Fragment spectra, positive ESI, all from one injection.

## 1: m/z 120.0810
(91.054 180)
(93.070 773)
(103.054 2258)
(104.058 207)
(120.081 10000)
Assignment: Ion formula C8H10N+; adduct and structure open. Possibly formed in the source. Retention time: 0.5 min.
Fragment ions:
- m/z 91.054 C7H7+ (CH3N lost)
- m/z 93.070 C7H9+ (HCN lost)
- m/z 103.054 C8H7+ (NH3 lost)
- m/z 120.081 precursor

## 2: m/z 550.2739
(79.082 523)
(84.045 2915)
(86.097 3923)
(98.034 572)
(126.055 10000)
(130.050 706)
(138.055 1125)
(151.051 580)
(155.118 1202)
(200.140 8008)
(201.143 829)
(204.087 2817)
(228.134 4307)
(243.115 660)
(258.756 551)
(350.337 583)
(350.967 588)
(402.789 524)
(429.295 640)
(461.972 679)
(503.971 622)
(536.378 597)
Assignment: Ion C22H40N5O11+, likely [M+H]+ of C22H39N5O11; structure open. Retention time: 0.5 min.
Chance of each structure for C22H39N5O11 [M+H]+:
- 8% CCC(C)C(NC(=O)C(N)CC(=O)NC1OC(CO)C(O)C(O)C1NC(C)=O)C(=O)NC(C(=O)O)C(C)O (in silico)
- 3% CCC(C)C(NC(=O)C(N)CC(N)=O)C(=O)NC(C(=O)O)C(C)OC1OC(CO)C(O)C(O)C1NC(C)=O (in silico)
- 89% something else
Fragment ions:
- m/z 84.045 C4H6NO+
- m/z 86.097 C5H12N+
- m/z 126.055 C6H8NO2+
- m/z 130.050 C5H8NO3+
- m/z 138.055 C7H8NO2+
- m/z 151.051 C7H7N2O2+
- m/z 155.118 C8H15N2O+
- m/z 200.140 C9H18N3O2+
- m/z 204.087 C8H14NO5+
- m/z 228.134 C10H18N3O3+

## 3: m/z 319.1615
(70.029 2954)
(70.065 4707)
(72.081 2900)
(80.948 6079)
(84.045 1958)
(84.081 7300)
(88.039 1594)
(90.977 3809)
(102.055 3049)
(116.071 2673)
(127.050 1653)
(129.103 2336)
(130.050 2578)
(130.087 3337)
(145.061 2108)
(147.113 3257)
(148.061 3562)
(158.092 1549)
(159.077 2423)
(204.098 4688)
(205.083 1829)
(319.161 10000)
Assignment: Ion formula C12H23N4O6+; adduct and structure open. Retention time: 0.3 min.
Fragment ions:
- m/z 70.029 C3H4NO+
- m/z 70.065 C4H8N+
- m/z 72.081 C4H10N+
- m/z 84.045 C4H6NO+
- m/z 84.081 C5H10N+
- m/z 88.039 C3H6NO2+
- m/z 102.055 C4H8NO2+
- m/z 116.071 C5H10NO2+
- m/z 127.050 C5H7N2O2+ (C7H16N2O4 lost)
- m/z 129.103 C6H13N2O+ (C6H10N2O5 lost)
- m/z 130.050 C5H8NO3+ (C7H15N3O3 lost)
- m/z 130.087 C6H12NO2+ (C6H11N3O4 lost)
- m/z 145.061 C5H9N2O3+ (C7H14N2O3 lost)
- m/z 147.113 C6H15N2O2+ (C6H8N2O4 lost)
- m/z 148.061 C5H10NO4+ (C7H13N3O2 lost)
- m/z 158.092 C6H12N3O2+ (C6H11NO4 lost)
- m/z 159.077 C6H11N2O3+ (C6H12N2O3 lost)
- m/z 204.098 C7H14N3O4+ (C5H9NO2 lost)
- m/z 205.083 C7H13N2O5+ (C5H10N2O lost)
- m/z 319.161 precursor

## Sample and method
Sample origin: Mus musculus
Acquired on: Q Exactive
Preparation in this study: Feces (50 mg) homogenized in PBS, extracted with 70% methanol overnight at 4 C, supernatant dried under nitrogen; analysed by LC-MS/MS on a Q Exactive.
Material: feces
Treatment: mono-colonized with Bifidobacterium breve
Project: Mono-Colonized GF Reporter Mice
MassIVE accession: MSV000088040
